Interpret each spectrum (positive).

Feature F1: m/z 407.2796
81.0702 319 C6H9+
95.0857 432 C7H11+
107.0858 311 C8H11+
109.1015 290 C8H13+
119.0862 324 C9H11+
121.1017 307 C9H13+
145.1017 390 C11H13+
147.1174 307 C11H15+
173.1330 294 C13H17+
195.1387 351 C12H19O2+
213.1642 308 C16H21+
219.1390 303 C14H19O2+
221.0452 342
237.1494 356 C14H21O3+
250.1080 418
255.1599 603 C14H23O4+
256.1633 387
347.2201 439
349.2358 565
353.2480 999 C24H33O2+ loss of 3 H2O
354.2513 302
371.2586 554 C24H35O3+ loss of 2 H2O
What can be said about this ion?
Likely formula C24H38O5 ([M+H]+, ion C24H39O5+). Confidence 0.92. Retention time: 3.7 min.
Chance of each structure for C24H38O5 [M+H]+: CC(CCC(=O)O)C1CCC2C3C(=CC(O)C12C)C1(C)CCC(O)CC1CC3O, p=4% | 3alpha,12beta-Dihydroxy-11-oxo-5beta-cholan-24-oic Acid, CC(CCC(=O)O)C1CCC2C3CCC4CC(O)CCC4(C)C3C(=O)C(O)C12C, p=4% | 3alpha,9alpha-Dihydroxy-11-oxo-5beta-cholan-24-oic Acid, CC(CCC(=O)O)C1CCC2C3CCC4CC(O)CCC4(C)C3(O)C(=O)CC12C, p=3% | not listed, p=89%

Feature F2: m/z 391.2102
57.0705 122 C4H9+
70.0656 33
71.0860 129 C5H11+
81.0702 34
93.0700 27
95.0858 35
107.0858 20
109.1015 23
121.1016 22
135.1174 18
139.0374 31
147.1172 18
149.0238 999 C8H5O3+
150.0271 82
167.0344 90 C8H7O4+
180.1025 25
252.0868 27
331.1655 17
357.2051 19
373.1983 84
374.2021 22
391.2100 208 C20H32NaO6+ precursor
Annotation?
Likely formula C20H32O6 ([M+Na]+, ion C20H32NaO6+). Confidence 0.93. Retention time: 3.7 min.

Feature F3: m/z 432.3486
67.0547 31 C5H7+
95.0857 54 C7H11+
100.0218 61
121.1017 30 C9H13+
133.1017 33 C10H13+
140.1076 103 C8H14NO+
144.0449 204 C9H6NO+
146.0276 234
147.1173 33 C11H15+
161.1328 34 C12H17+
162.1281 191 C11H16N+
163.1315 32
166.0868 49 C9H12NO2+
228.1056 55
273.2224 39 C19H29O+
293.2119 78 C18H29O3+
309.1242 90
396.3272 43 C27H42NO+ loss of 2 H2O
414.2315 33
414.3376 312 C27H44NO2+ loss of H2O
415.3408 99
432.3482 999 C27H46NO3+ precursor
What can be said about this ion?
Likely formula C27H45NO3 ([M+H]+, ion C27H46NO3+). Class: Steroids and steroid derivatives. Confidence 0.96. Retention time: 3.8 min.

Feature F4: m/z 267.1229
81.0702 77 C6H9+
93.0701 57 C7H9+
95.0857 47 C7H11+
107.0860 78 C8H11+
125.0604 58 C7H9O2+
137.0603 170 C8H9O2+
149.0605 70 C9H9O2+
149.0966 56 C10H13O+
153.0549 56 C8H9O3+
165.0551 999 C9H9O3+
166.0584 97
189.0918 130 C12H13O2+ loss of C2H6O3
193.0504 635 C10H9O4+ loss of C4H10O
194.0536 65
203.1074 110 C13H15O2+ loss of CH2O2 + H2O
207.1022 267 C12H15O3+ loss of C2H4O2
211.0607 470 C10H11O5+ loss of C4H8
212.0640 54
231.1024 81 C14H15O3+ loss of 2 H2O
249.1129 79 C14H17O4+ loss of H2O
249.1487 78
267.1228 144 C14H19O5+ precursor
Identity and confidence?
Likely formula C14H18O5 ([M+H]+, ion C14H19O5+). Confidence 0.92. Retention time: 3.8 min.

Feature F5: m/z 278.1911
67.0547 50
79.0546 44
81.0702 91
84.0810 87 C5H10N+
91.0545 355 C7H7+
93.0702 83
95.0858 70
105.0703 250 C8H9+
109.1016 48
117.0703 262 C9H9+
121.1016 57
135.1173 47
149.0239 74
155.0861 70 C12H11+
191.0864 121 C15H11+ loss of C5H13N
205.1022 52 C16H13+ loss of C4H11N
218.1093 60 C17H14+•
233.1331 405 C18H17+ loss of C2H7N
234.1363 72
245.1179 204
263.1286 76
278.1910 999 C20H24N+ precursor
Best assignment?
[M+H]+ of C20H23N. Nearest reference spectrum Amitriptyline, CN(C)CCC=C1c2ccccc2CCc2ccccc21; the fit is partial, so an isomer is as likely. Retention time: 3.9 min.

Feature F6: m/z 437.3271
81.0702 288 C6H9+
95.0858 999 C7H11+
107.0859 225 C8H11+
109.1017 266 C8H13+
113.0965 621 C7H13O+
121.1017 297 C9H13+
130.0658 500
145.1018 249 C11H13+
147.1174 286 C11H15+
159.1174 224 C12H15+
180.1026 298
203.1439 227 C14H19O+
213.1646 606 C16H21+
231.1749 368 C16H23O+
239.1799 232 C18H23+
241.1958 277
347.2748 296 C26H35+ loss of H10O5
365.2846 819 C26H37O+ loss of H8O4
366.2881 283
383.2954 937 C26H39O2+ loss of 3 H2O
384.2982 240
401.3063 704 C26H41O3+ loss of 2 H2O
What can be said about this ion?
Likely formula C26H44O5 ([M+H]+, ion C26H45O5+). Class: Steroids and steroid derivatives. Confidence 0.77. Retention time: 3.9 min.

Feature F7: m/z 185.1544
55.0548 307 C4H7+
57.0705 235 C4H9+
69.0704 679 C5H9+
81.0702 305 C6H9+
83.0858 722 C6H11+
84.9600 248
93.0701 358 C7H9+ loss of C4H12O2
95.0857 166 C7H11+ loss of C4H10O2
97.0651 261 C6H9O+ loss of C5H12O
97.1014 149 C7H13+ loss of C4H8O2
107.0858 371 C8H11+ loss of C3H10O2
109.1014 190 C8H13+ loss of C3H8O2
111.0808 206 C7H11O+ loss of C4H10O
114.9566 252
115.9645 158
116.9520 113
116.9723 203
117.9801 230
121.1016 241 C9H13+ loss of C2H8O2
149.1329 999 C11H17+ loss of 2 H2O
150.1363 159
167.1436 316 C11H19O+ loss of H2O
Which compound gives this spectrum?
Composition C11H21O2+; not identified further. Confidence 1.00. Retention time: 3.9 min.

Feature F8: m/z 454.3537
81.0703 474 C6H9+
95.0857 707 C7H11+
107.0858 591 C8H11+
109.1015 462 C8H13+
119.0860 313 C9H11+
121.1017 415 C9H13+
133.1015 365 C10H13+
135.1174 290 C10H15+
145.1018 460 C11H13+
159.1171 346 C12H15+
169.1017 382 C13H13+
180.1028 326 C10H14NO2+
187.1490 326 C14H19+
239.1803 355 C18H23+
251.1797 717
283.2065 296
347.2753 456
365.2843 999 C26H37O+ loss of H11NO4
366.2884 337
383.2955 901 C26H39O2+ loss of H9NO3
401.3066 586 C26H41O3+ loss of 2 H2O + NH3
419.3152 338
Best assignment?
Composition C26H48NO5+; not identified further. Class: Steroids and steroid derivatives. Confidence 0.97. Retention time: 3.9 min.

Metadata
Sample origin: Homo sapiens
Mass spectrometer: Q Exactive
Study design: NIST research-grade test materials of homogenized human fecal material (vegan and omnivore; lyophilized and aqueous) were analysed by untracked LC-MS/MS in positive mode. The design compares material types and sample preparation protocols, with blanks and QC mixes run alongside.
This injection: material form: lyophilized; extract: methanol-water (1:1); treatment: omnivore diet; method: Q Exactive, C18 reverse phase, positive mode; material: feces
Dataset: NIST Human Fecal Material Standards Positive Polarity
